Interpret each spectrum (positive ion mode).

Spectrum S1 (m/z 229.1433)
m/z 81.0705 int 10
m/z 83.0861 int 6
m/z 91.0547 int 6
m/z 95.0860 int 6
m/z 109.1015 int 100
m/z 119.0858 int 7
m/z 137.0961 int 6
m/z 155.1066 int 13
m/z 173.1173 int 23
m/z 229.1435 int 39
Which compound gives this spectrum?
Likely formula C12H20O4 ([M+H]+, ion C12H21O4+). (p = 0.92). Eluted at 9.6 min.
Annotated peaks: 81.0705 = C6H9+; 83.0861 = C6H11+; 91.0547 = C7H7+; 95.0860 = C7H11+; 109.1015 = C8H13+; 119.0858 = C9H11+; 137.0961 = C9H13O+; 155.1066 = C9H15O2+; 173.1173 = C9H17O3+; 229.1435 = precursor

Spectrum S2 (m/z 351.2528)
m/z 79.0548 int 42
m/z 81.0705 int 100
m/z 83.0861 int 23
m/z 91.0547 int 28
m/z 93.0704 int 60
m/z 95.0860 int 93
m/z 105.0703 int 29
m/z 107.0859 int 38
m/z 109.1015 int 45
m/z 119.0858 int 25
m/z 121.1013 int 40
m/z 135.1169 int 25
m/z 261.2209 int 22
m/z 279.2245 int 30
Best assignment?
Composition C21H35O4+; not identified further. (p = 1.00). Eluted at 9.5 min.
Annotated peaks: 79.0548 = C6H7+; 81.0705 = C6H9+; 83.0861 = C6H11+; 91.0547 = C7H7+; 93.0704 = C7H9+; 95.0860 = C7H11+; 105.0703 = C8H9+; 107.0859 = C8H11+; 109.1015 = C8H13+; 119.0858 = C9H11+; 121.1013 = C9H13+; 135.1169 = C10H15+; 261.2209 = C18H29O+

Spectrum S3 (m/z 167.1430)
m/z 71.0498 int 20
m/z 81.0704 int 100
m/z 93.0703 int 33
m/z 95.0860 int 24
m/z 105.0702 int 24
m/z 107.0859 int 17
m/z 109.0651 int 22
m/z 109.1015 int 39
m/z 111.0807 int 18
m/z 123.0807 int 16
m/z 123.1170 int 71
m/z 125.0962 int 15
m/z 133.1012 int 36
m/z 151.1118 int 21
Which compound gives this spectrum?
Likely formula C11H18O ([M+H]+, ion C11H19O+). (p = 0.80). Eluted at 9.6 min.
Candidates for C11H18O [M+H]+, with the chance of each: 2-(4-methylcyclohex-3-en-1-yl)but-3-en-2-ol, C=CC(C)(O)C1CC=C(C)CC1, p=0.05; 3-[(1S)-4-methylcyclohex-3-en-1-yl]but-2-en-1-ol, CC1=CCC(C(C)=CCO)CC1, p=0.04; Nopol, CC1(C)C2CC=C(CCO)C1C2, p=0.04; other, p=0.87
Annotated peaks: 71.0498 = C4H7O+; 81.0704 = C6H9+; 93.0703 = C7H9+; 95.0860 = C7H11+; 105.0702 = C8H9+; 107.0859 = C8H11+; 109.0651 = C7H9O+; 109.1015 = C8H13+; 111.0807 = C7H11O+; 123.0807 = C8H11O+; 123.1170 = C9H15+; 125.0962 = C8H13O+; 133.1012 = C10H13+; 151.1118 = C10H15O+

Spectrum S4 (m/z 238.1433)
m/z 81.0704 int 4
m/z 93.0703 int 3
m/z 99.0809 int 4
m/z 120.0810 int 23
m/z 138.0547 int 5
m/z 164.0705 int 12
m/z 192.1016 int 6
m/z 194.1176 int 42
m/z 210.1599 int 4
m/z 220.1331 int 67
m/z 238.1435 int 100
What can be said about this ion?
Likely formula C13H19NO3 ([M+H]+, ion C13H20NO3+). (p = 0.72). Eluted at 9.6 min.
Annotated peaks: 81.0704 = C6H9+; 93.0703 = C7H9+; 99.0809 = C6H11O+; 120.0810 = C8H10N+; 138.0547 = C7H8NO2+; 164.0705 = C9H10NO2+; 192.1016 = C11H14NO2+; 194.1176 = C11H16NO2+; 220.1331 = C13H18NO2+; 238.1435 = precursor

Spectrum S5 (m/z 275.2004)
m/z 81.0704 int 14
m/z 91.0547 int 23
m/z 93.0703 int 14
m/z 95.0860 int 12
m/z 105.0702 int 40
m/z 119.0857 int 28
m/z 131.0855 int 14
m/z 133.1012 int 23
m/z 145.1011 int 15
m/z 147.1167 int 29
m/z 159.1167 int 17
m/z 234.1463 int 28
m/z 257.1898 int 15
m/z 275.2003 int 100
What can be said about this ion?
Composition C18H27O2+; not identified further. Class: Fatty Acyls. (p = 1.00). Eluted at 9.6 min.
Annotated peaks: 81.0704 = C6H9+; 91.0547 = C7H7+; 93.0703 = C7H9+; 95.0860 = C7H11+; 105.0702 = C8H9+; 119.0857 = C9H11+; 131.0855 = C10H11+; 133.1012 = C10H13+; 145.1011 = C11H13+; 147.1167 = C11H15+; 159.1167 = C12H15+; 257.1898 = C18H25O+; 275.2003 = precursor

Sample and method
Mass spectrometer: Q Exactive
Run type: medium control
Medium: OBA agar
Extract: ethyl acetate
Project: Streptomyces scabiei 87.22 MYMm/YMSm/OBA positive and negative ionization mode
Repository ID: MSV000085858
